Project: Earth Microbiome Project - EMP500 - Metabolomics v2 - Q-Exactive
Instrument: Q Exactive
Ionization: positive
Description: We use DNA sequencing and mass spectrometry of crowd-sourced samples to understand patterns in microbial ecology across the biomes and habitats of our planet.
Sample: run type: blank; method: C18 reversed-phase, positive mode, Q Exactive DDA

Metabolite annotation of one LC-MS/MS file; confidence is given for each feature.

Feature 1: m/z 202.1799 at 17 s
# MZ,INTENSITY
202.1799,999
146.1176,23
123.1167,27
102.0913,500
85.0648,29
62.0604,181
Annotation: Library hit: 4-Hydroxy-1-(2-hydroxyethyl)-2,2,6,6-tetramethylpiperidine; C11H23NO2; [M+H]+; CC1(C)CC(O)CC(C)(C)N1CCO.
Peaks:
62.0604 C2H8NO+ (C9H16O lost)
85.0648 C5H9O+ (C6H15NO lost)
102.0913 C5H12NO+ (C6H12O lost)
123.1167 C9H15+ (C2H9NO2 lost)
146.1176 C7H16NO2+ (C4H8 lost)
202.1799 C11H24NO2+ precursor

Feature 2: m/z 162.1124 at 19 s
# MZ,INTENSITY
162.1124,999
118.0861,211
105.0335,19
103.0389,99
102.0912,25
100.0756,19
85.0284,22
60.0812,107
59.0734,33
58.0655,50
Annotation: The ion is C7H16NO3+. Confidence 1.00.
Peaks:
58.0655 C3H8N+ (C4H8O3 lost)
60.0812 C3H10N+ (C4H6O3 lost)
85.0284 C4H5O2+ (C3H11NO lost)
100.0756 C5H10NO+ (C2H6O2 lost)
102.0912 C5H12NO+ (C2H4O2 lost)
103.0389 C4H7O3+ (C3H9N lost)
118.0861 C5H12NO2+ (C2H4O lost)
162.1124 C7H16NO3+ precursor

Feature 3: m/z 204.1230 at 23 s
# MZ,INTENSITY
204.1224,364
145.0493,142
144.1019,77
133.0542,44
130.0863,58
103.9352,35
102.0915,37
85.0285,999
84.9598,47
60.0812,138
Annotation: The ion is C9H18NO4+. Confidence 1.00.
Peaks:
60.0812 C3H10N+ (C6H8O4 lost)
85.0285 C4H5O2+ (C5H13NO2 lost)
130.0863 C6H12NO2+ (C3H6O2 lost)
144.1019 C7H14NO2+ (C2H4O2 lost)
145.0493 C6H9O4+ (C3H9N lost)
204.1224 C9H18NO4+ precursor

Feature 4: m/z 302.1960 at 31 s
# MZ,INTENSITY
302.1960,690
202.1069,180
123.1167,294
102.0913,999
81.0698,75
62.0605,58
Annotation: Ion C15H28NO5+, likely [M+H]+ of C15H27NO5; structure open. Confidence 0.86.
Chance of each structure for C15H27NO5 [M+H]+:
58% CC1(C)CC(OC(=O)CCC(=O)O)CC(C)(C)N1CCO
42% none of these
Peaks:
62.0605 C2H8NO+
81.0698 C6H9+
102.0913 C5H12NO+
123.1167 C9H15+ (C6H13NO5 lost)
202.1069 C9H16NO4+ (C6H12O lost)
302.1960 C15H28NO5+ precursor

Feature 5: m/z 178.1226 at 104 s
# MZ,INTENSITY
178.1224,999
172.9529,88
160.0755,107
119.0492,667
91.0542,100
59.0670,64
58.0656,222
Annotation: The ion is C11H16NO+. Confidence 1.00.
Chance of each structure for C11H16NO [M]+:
34% (3-formylphenyl)methyl-trimethylazanium, C[N+](C)(C)Cc1cccc(C=O)c1
27% (2-formylphenyl)methyl-trimethylazanium, C[N+](C)(C)Cc1ccccc1C=O
16% trimethyl(phenacyl)azanium, C[N+](C)(C)CC(=O)c1ccccc1
4% (4-formylphenyl)methyl-trimethylazanium, C[N+](C)(C)Cc1ccc(C=O)cc1
19% none of these
Peaks:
58.0656 C3H8N+ (C8H8O lost)
91.0542 C7H7+ (C4H9NO lost)
119.0492 C8H7O+ (C3H9N lost)
178.1224 C11H16NO+ precursor

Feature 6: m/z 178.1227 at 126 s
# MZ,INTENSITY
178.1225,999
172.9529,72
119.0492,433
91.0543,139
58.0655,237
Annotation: The ion is C11H16NO+. Confidence 1.00.
Chance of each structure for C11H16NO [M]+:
34% (3-formylphenyl)methyl-trimethylazanium, C[N+](C)(C)Cc1cccc(C=O)c1
27% (2-formylphenyl)methyl-trimethylazanium, C[N+](C)(C)Cc1ccccc1C=O
16% trimethyl(phenacyl)azanium, C[N+](C)(C)CC(=O)c1ccccc1
4% (4-formylphenyl)methyl-trimethylazanium, C[N+](C)(C)Cc1ccc(C=O)cc1
19% none of these
Peaks:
58.0655 C3H8N+ (C8H8O lost)
91.0543 C7H7+ (C4H9NO lost)
119.0492 C8H7O+ (C3H9N lost)
178.1225 C11H16NO+ precursor

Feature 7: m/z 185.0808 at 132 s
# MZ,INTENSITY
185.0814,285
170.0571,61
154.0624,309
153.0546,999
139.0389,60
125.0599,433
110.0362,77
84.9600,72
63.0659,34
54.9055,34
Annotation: [M+H]+, C9H12O4, O(C)c1cc(O)cc(OC)c1OC, 3,4,5-Trimethoxyphenol [level 2].
Peaks:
125.0599 C7H9O2+ (C2H4O2 lost)
139.0389 C7H7O3+ (C2H6O lost)
153.0546 C8H9O3+ (CH4O lost)
154.0624 C8H10O3+•
185.0814 C9H13O4+ precursor

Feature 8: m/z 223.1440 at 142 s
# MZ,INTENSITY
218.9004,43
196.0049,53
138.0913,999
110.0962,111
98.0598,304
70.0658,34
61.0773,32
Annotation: The ion is C12H19N2O2+. Confidence 0.99.
Peaks:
98.0598 C5H8NO+ (C7H11NO lost)
110.0962 C7H12N+ (C5H7NO2 lost)
138.0913 C8H12NO+ (C4H7NO lost)

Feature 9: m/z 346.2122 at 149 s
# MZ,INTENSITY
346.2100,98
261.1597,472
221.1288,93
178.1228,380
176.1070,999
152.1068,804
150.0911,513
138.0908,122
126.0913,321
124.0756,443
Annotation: Tentative composition C19H28N3O3+. Confidence 0.60.
Peaks:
124.0756 C7H10NO+
126.0913 C7H12NO+
138.0908 C8H12NO+
150.0911 C9H12NO+ (C10H16N2O2 lost)
152.1068 C9H14NO+ (C10H14N2O2 lost)
176.1070 C11H14NO+ (C8H14N2O2 lost)
178.1228 C11H16NO+ (C8H12N2O2 lost)
221.1288 C12H17N2O2+ (C7H11NO lost)
261.1597 C15H21N2O2+ (C4H7NO lost)
346.2100 C19H28N3O3+ precursor

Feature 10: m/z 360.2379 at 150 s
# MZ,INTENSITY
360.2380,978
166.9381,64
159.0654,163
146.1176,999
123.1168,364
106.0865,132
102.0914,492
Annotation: The ion is C18H34NO6+. Confidence 0.99.
Peaks:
102.0914 C5H12NO+
106.0865 C4H12NO2+
123.1168 C9H15+
146.1176 C7H16NO2+
159.0654 C7H11O4+
360.2380 C18H34NO6+ precursor

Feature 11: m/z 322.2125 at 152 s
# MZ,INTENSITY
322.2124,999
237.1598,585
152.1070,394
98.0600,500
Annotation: Ion C17H28N3O3+, likely [M+H]+ of C17H27N3O3; structure open. Confidence 0.73.
Peaks:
98.0600 C5H8NO+
152.1070 C9H14NO+ (C8H14N2O2 lost)
237.1598 C13H21N2O2+ (C4H7NO lost)
322.2124 C17H28N3O3+ precursor

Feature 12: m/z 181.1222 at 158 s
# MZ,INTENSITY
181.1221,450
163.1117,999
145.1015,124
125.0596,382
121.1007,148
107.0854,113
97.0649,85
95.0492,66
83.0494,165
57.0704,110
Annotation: Ion C11H17O2+, likely [M+H]+ of C11H16O2; structure open. Confidence 0.94.
Chance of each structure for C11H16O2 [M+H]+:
9% 3-methyl-1-(7-oxabicyclo[2.2.1]heptan-2-yl)but-2-en-1-one, CC(C)=CC(=O)C1CC2CCC1O2
6% 2,2-dimethyl-5,6,7,8-tetrahydro-3H-chromen-4-one, CC1(C)CC(=O)C2=C(CCCC2)O1
3% CC(C)=CC(=O)CC1CCCC1=O (in silico)
82% none of these
Peaks:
57.0704 C4H9+ (C7H8O2 lost)
83.0494 C5H7O+ (C6H10O lost)
95.0492 C6H7O+ (C5H10O lost)
97.0649 C6H9O+ (C5H8O lost)
107.0854 C8H11+ (C3H6O2 lost)
121.1007 C9H13+ (C2H4O2 lost)
125.0596 C7H9O2+ (C4H8 lost)
145.1015 C11H13+ (2 H2O lost)
163.1117 C11H15O+ (H2O lost)
181.1221 C11H17O2+ precursor

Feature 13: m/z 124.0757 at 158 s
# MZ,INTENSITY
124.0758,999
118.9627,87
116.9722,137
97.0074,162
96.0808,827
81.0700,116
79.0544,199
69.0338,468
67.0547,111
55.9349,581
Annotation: The ion is C7H10NO+. Confidence 1.00.
Peaks:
67.0547 C5H7+ (C2H3NO lost)
69.0338 C4H5O+ (C3H5N lost)
79.0544 C6H7+ (CH3NO lost)
81.0700 C6H9+ (HNCO lost)
96.0808 C6H10N+ (CO lost)
124.0758 C7H10NO+ precursor

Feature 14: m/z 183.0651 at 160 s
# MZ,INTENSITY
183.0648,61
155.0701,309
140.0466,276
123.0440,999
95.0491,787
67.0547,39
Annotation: Syringaldehyde, C9H10O4, [M+H]+, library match (level 2). SMILES COc1cc(C=O)cc(OC)c1O.
Peaks:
67.0547 C5H7+ (C4H4O4 lost)
95.0491 C6H7O+ (C3H4O3 lost)
123.0440 C7H7O2+ (C2H4O2 lost)
140.0466 C7H8O3+•
155.0701 C8H11O3+ (CO lost)
183.0648 C9H11O4+ precursor

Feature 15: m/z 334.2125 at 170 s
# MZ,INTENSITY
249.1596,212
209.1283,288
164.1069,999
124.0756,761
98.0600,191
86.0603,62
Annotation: Ion C18H28N3O3+, likely [M+H]+ of C18H27N3O3; structure open. Confidence 0.92.
Chance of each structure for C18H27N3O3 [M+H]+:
7% O=C1CCCN1C=CCC(CCN1CCCC1=O)N1CCCC1=O (in silico)
3% O=C1CCCN1C1CC(N2CCCC2=O)CC(N2CCCC2=O)C1 (in silico)
90% none of these
Peaks:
86.0603 C4H8NO+
98.0600 C5H8NO+
124.0756 C7H10NO+
164.1069 C10H14NO+ (C8H14N2O2 lost)
209.1283 C11H17N2O2+ (C7H11NO lost)
249.1596 C14H21N2O2+ (C4H7NO lost)

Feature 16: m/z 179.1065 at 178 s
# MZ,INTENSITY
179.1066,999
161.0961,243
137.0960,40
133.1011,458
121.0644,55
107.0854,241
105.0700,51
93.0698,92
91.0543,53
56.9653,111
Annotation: The ion is C11H15O2+. Confidence 1.00.
Peaks:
91.0543 C7H7+ (C4H8O2 lost)
93.0698 C7H9+ (C4H6O2 lost)
105.0700 C8H9+ (C3H6O2 lost)
107.0854 C8H11+ (C3H4O2 lost)
121.0644 C8H9O+ (C3H6O lost)
133.1011 C10H13+ (CH2O2 lost)
137.0960 C9H13O+ (C2H2O lost)
161.0961 C11H13O+ (H2O lost)
179.1066 C11H15O2+ precursor

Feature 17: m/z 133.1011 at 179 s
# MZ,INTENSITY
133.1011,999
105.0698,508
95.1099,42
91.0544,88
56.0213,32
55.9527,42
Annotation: The ion is C10H13+. Confidence 1.00.
Peaks:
91.0544 C7H7+ (C3H6 lost)
105.0698 C8H9+ (C2H4 lost)
133.1011 C10H13+ precursor

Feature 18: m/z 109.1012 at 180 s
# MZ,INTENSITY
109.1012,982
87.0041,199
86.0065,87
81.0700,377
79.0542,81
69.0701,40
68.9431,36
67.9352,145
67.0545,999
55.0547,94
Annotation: The ion is C8H13+. Confidence 1.00.
Peaks:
55.0547 C4H7+ (C4H6 lost)
67.0545 C5H7+ (C3H6 lost)
79.0542 C6H7+ (C2H6 lost)
81.0700 C6H9+ (C2H4 lost)
109.1012 C8H13+ precursor

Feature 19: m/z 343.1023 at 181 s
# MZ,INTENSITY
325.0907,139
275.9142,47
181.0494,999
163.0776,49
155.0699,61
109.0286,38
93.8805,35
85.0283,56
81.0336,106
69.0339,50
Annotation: The ion is C15H19O9+. Confidence 1.00.
Peaks:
69.0339 C4H5O+
81.0336 C5H5O+
85.0283 C4H5O2+
155.0699 C8H11O3+ (C7H8O6 lost)
181.0494 C9H9O4+ (C6H10O5 lost)

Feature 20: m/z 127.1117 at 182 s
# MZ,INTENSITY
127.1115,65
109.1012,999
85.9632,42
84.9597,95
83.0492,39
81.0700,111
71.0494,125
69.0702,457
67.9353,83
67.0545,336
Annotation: Ion C8H15O+, likely [M+H]+ of C8H14O; structure open. Confidence 0.88.
Peaks:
67.0545 C5H7+ (C3H8O lost)
69.0702 C5H9+ (C3H6O lost)
71.0494 C4H7O+ (C4H8 lost)
81.0700 C6H9+ (C2H6O lost)
109.1012 C8H13+ (H2O lost)
127.1115 C8H15O+ precursor

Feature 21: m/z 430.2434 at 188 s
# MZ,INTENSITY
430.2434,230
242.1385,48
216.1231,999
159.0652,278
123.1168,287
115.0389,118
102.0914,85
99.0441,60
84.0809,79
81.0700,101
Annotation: The ion is C21H36NO8+. Confidence 0.99.
Peaks:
81.0700 C6H9+
84.0809 C5H10N+
99.0441 C5H7O2+
102.0914 C5H12NO+
115.0389 C5H7O3+
123.1168 C9H15+
159.0652 C7H11O4+
216.1231 C10H18NO4+
242.1385 C12H20NO4+ (C9H16O4 lost)
430.2434 C21H36NO8+ precursor

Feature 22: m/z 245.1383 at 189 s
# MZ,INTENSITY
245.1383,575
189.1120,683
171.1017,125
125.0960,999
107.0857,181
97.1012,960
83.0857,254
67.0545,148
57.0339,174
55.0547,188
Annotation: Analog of Diethyl 2-methyl-3-oxosuccinate (CCOC(=O)C(=O)C(C)C(=O)OCC); mass difference +42.0470, +C3H6. Formula C12H20O5, [M+H]+. Treat the relationship as a lead only.
Peaks:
55.0547 C4H7+ (C8H14O5 lost)
57.0339 C3H5O+ (C9H16O4 lost)
67.0545 C5H7+ (C7H14O5 lost)
83.0857 C6H11+ (C6H10O5 lost)
97.1012 C7H13+ (C5H8O5 lost)
107.0857 C8H11+ (C4H10O5 lost)
125.0960 C8H13O+ (C4H8O4 lost)
171.1017 C9H15O3+ (C3H6O2 lost)
189.1120 C9H17O4+ (C3H4O lost)
245.1383 C12H21O5+ precursor

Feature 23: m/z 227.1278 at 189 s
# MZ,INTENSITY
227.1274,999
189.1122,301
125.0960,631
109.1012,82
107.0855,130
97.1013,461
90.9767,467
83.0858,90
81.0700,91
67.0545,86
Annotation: The ion is C12H19O4+. Confidence 0.99.
Peaks:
67.0545 C5H7+ (C7H12O4 lost)
81.0700 C6H9+ (C6H10O4 lost)
83.0858 C6H11+ (C6H8O4 lost)
97.1013 C7H13+ (C5H6O4 lost)
107.0855 C8H11+ (C4H8O4 lost)
109.1012 C8H13+ (C4H6O4 lost)
125.0960 C8H13O+ (C4H6O3 lost)
189.1122 C9H17O4+ (C3H2 lost)
227.1274 C12H19O4+ precursor

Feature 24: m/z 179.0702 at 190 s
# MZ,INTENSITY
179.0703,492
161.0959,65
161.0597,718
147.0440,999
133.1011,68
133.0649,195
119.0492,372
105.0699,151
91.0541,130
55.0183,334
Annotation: Neutral formula C10H10O3 ([M+H]+); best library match Coniferyl aldehyde, SMILES COc1cc(C=CC=O)ccc1O. Regioisomers cannot be ruled out by MS2.
Peaks:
55.0183 C3H3O+ (C7H8O2 lost)
91.0541 C7H7+ benzyl/tropylium
105.0699 C8H9+ (C2H2O3 lost)
119.0492 C8H7O+ (C2H4O2 lost)
133.0649 C9H9O+ (CH2O2 lost)
147.0440 C9H7O2+ coumaroyl acylium
161.0597 C10H9O2+ (H2O lost)
179.0703 C10H11O3+ precursor

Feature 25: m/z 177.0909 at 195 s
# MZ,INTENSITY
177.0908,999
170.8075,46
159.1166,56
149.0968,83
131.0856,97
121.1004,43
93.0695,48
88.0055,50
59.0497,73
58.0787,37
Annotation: The ion is C11H13O2+. Confidence 0.97.
Chance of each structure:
10% 5-cyclohexa-2,5-dien-1-yl-2,5-dihydropyran-6-one, O=C1OCC=CC1C1C=CCC=C1 as [M+H]+
7% cyclonona-2,6,8-triene-1,5-dicarbaldehyde, O=CC1C=CC=CC(C=O)CC=C1 as [M+H]+
6% 1-oxo-3,4,5,6-tetrahydro-2H-naphthalene-2-carbaldehyde, O=CC1CCC2=C(C=CCC2)C1=O as [M+H]+
4% Pestalafuranone B, CC=CC1=C(C=CC(C)O)COC1=O as [M+H-H2O]+
73% none of these
Peaks:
59.0497 C3H7O+ (C8H6O lost)
93.0695 C7H9+ (C4H4O2 lost)
121.1004 C9H13+ (C2O2 lost)
131.0856 C10H11+ (CH2O2 lost)
149.0968 C10H13O+ (CO lost)
177.0908 C11H13O2+ precursor

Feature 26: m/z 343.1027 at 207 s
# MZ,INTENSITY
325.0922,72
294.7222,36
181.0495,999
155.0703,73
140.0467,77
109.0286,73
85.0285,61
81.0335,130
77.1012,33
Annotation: The ion is C15H19O9+. Confidence 1.00.
Peaks:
81.0335 C5H5O+
85.0285 C4H5O2+
109.0286 C6H5O2+
155.0703 C8H11O3+ (C7H8O6 lost)
181.0495 C9H9O4+ (C6H10O5 lost)
325.0922 C15H17O8+ (H2O lost)

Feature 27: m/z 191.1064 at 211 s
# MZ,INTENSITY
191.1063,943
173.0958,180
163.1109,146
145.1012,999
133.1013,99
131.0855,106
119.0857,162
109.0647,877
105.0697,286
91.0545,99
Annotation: The ion is C12H15O2+. Confidence 1.00.
Peaks:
91.0545 C7H7+ (C5H8O2 lost)
105.0697 C8H9+ (C4H6O2 lost)
109.0647 C7H9O+ (C5H6O lost)
119.0857 C9H11+ (C3H4O2 lost)
131.0855 C10H11+ (C2H4O2 lost)
133.1013 C10H13+ (C2H2O2 lost)
145.1012 C11H13+ (CH2O2 lost)
163.1109 C11H15O+ (CO lost)
173.0958 C12H13O+ (H2O lost)
191.1063 C12H15O2+ precursor

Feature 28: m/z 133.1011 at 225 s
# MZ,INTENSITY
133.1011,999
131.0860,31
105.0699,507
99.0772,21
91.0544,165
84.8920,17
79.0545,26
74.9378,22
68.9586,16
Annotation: The ion is C10H13+. Confidence 1.00.
Peaks:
79.0545 C6H7+ (C4H6 lost)
91.0544 C7H7+ (C3H6 lost)
105.0699 C8H9+ (C2H4 lost)
133.1011 C10H13+ precursor

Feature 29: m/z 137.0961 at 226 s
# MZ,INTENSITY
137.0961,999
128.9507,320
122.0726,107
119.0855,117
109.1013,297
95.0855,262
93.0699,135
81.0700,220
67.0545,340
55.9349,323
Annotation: The ion is C9H13O+. Confidence 1.00.
Peaks:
67.0545 C5H7+ (C4H6O lost)
81.0700 C6H9+ (C3H4O lost)
93.0699 C7H9+ (C2H4O lost)
95.0855 C7H11+ (C2H2O lost)
109.1013 C8H13+ (CO lost)
119.0855 C9H11+ (H2O lost)
122.0726 C8H10O+•
137.0961 C9H13O+ precursor

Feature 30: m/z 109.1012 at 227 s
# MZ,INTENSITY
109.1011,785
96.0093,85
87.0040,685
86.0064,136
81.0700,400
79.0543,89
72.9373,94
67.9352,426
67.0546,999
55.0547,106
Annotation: The ion is C8H13+. Confidence 1.00.
Peaks:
55.0547 C4H7+ (C4H6 lost)
67.0546 C5H7+ (C3H6 lost)
79.0543 C6H7+ (C2H6 lost)
81.0700 C6H9+ (C2H4 lost)
109.1011 C8H13+ precursor

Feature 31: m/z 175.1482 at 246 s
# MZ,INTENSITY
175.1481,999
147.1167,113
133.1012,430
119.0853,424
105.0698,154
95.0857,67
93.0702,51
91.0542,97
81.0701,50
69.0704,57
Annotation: The ion is C13H19+. Confidence 1.00.
Chance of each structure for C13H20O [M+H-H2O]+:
12% 2,5,5-trimethyl-1,3,6,7-tetrahydronaphthalen-2-ol, CC1(O)CC=C2C(=CCCC2(C)C)C1
3% CC1=CC2=CC(O)CC(C)(C)C2CC1 (in silico)
85% none of these
Peaks:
69.0704 C5H9+ (C8H10 lost)
81.0701 C6H9+ (C7H10 lost)
91.0542 C7H7+ (C6H12 lost)
93.0702 C7H9+ (C6H10 lost)
95.0857 C7H11+ (C6H8 lost)
105.0698 C8H9+ (C5H10 lost)
119.0853 C9H11+ (C4H8 lost)
133.1012 C10H13+ (C3H6 lost)
147.1167 C11H15+ (C2H4 lost)
175.1481 C13H19+ precursor

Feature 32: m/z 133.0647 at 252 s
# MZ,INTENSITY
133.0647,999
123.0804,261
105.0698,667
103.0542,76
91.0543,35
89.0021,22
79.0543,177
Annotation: The ion is C9H9O+. Confidence 1.00.
Peaks:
79.0543 C6H7+ (C3H2O lost)
91.0543 C7H7+ (C2H2O lost)
103.0542 C8H7+ (CH2O lost)
105.0698 C8H9+ (CO lost)
133.0647 C9H9O+ precursor

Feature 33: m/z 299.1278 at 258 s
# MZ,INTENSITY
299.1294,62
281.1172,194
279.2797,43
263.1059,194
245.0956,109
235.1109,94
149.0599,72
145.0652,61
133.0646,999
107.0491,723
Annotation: [M+H]+, C18H18O4, O=C1OCC(Cc2cccc(O)c2)C1Cc1cccc(O)c1, Enterolactone [level 2].
Peaks:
107.0491 C7H7O+ from *Cc1cccc(O)c1
133.0646 C9H9O+ (C9H10O3 lost)
145.0652 C10H9O+ (C8H10O3 lost)
149.0599 C9H9O2+ (C9H10O2 lost)
235.1109 C17H15O+ (CH2O2 + H2O lost)
245.0956 C18H13O+ (3 H2O lost)
263.1059 C18H15O2+ (2 H2O lost)
281.1172 C18H17O3+ (H2O lost)
299.1294 C18H19O4+ precursor

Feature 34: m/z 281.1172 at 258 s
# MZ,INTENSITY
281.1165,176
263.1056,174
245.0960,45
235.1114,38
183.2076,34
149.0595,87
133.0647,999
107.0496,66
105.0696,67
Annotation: The ion is C18H17O3+. Class: Furanoid lignans. Confidence 0.98.
Peaks:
105.0696 C8H9+ (C10H8O3 lost)
107.0496 C7H7O+ (C11H10O2 lost)
133.0647 C9H9O+ (C9H8O2 lost)
149.0595 C9H9O2+ (C9H8O lost)
245.0960 C18H13O+ (2 H2O lost)
263.1056 C18H15O2+ (H2O lost)
281.1165 C18H17O3+ precursor

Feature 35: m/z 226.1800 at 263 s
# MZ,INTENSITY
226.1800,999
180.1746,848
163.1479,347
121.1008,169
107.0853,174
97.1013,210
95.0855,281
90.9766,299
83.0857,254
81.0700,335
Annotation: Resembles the [M+H-H2O]+ spectrum of FA 13:1;O2 (m/z 227.1642); the precursor differs by +HN -O. That gives C13H24NO2+. Reads as O replaced by NH (such as acid to amide). The formula is firmer than the structure.
Peaks:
81.0700 C6H9+ (C7H15NO2 lost)
83.0857 C6H11+ (C7H13NO2 lost)
95.0855 C7H11+ (C6H13NO2 lost)
97.1013 C7H13+ (C6H11NO2 lost)
107.0853 C8H11+ (C5H13NO2 lost)
121.1008 C9H13+ (C4H11NO2 lost)
163.1479 C12H19+ (CH5NO2 lost)
180.1746 C12H22N+ (CH2O2 lost)
226.1800 C13H24NO2+ precursor

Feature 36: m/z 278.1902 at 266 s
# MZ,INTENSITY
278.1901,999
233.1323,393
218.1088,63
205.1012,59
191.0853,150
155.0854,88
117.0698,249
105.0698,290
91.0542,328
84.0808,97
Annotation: C20H23N, seen as [M+H]+. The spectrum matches Amitriptyline, CN(C)CCC=C1c2ccccc2CCc2ccccc21 (MSI level 2).
Peaks:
84.0808 C5H10N+ (C15H14 lost)
91.0542 C7H7+ benzyl/tropylium
105.0698 C8H9+ (C12H15N lost)
117.0698 C9H9+ (C11H15N lost)
155.0854 C12H11+ (C8H13N lost)
191.0853 C15H11+ (C5H13N lost)
205.1012 C16H13+ from *C=C1c2ccccc2CCc2ccccc21
218.1088 C17H14+•
233.1323 C18H17+ (C2H7N lost)
278.1901 C20H24N+ precursor

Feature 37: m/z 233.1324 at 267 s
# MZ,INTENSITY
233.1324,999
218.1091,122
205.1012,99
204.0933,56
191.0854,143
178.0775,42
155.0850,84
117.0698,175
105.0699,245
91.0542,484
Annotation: The ion is C18H17+. Confidence 1.00.
Peaks:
91.0542 C7H7+ (C11H10 lost)
105.0699 C8H9+ (C10H8 lost)
117.0698 C9H9+ (C9H8 lost)
155.0850 C12H11+ (C6H6 lost)
191.0854 C15H11+ (C3H6 lost)
204.0933 C16H12+•
205.1012 C16H13+ (C2H4 lost)
218.1091 C17H14+•
233.1324 C18H17+ precursor

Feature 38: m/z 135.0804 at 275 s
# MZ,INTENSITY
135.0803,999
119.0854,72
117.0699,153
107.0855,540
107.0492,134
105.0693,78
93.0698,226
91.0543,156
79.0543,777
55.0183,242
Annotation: The ion is C9H11O+. Confidence 1.00.
Peaks:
55.0183 C3H3O+ (C6H8 lost)
79.0543 C6H7+ (C3H4O lost)
91.0543 C7H7+ (C2H4O lost)
93.0698 C7H9+ (C2H2O lost)
105.0693 C8H9+ (CH2O lost)
107.0492 C7H7O+ (C2H4 lost)
107.0855 C8H11+ (CO lost)
117.0699 C9H9+ (H2O lost)
135.0803 C9H11O+ precursor
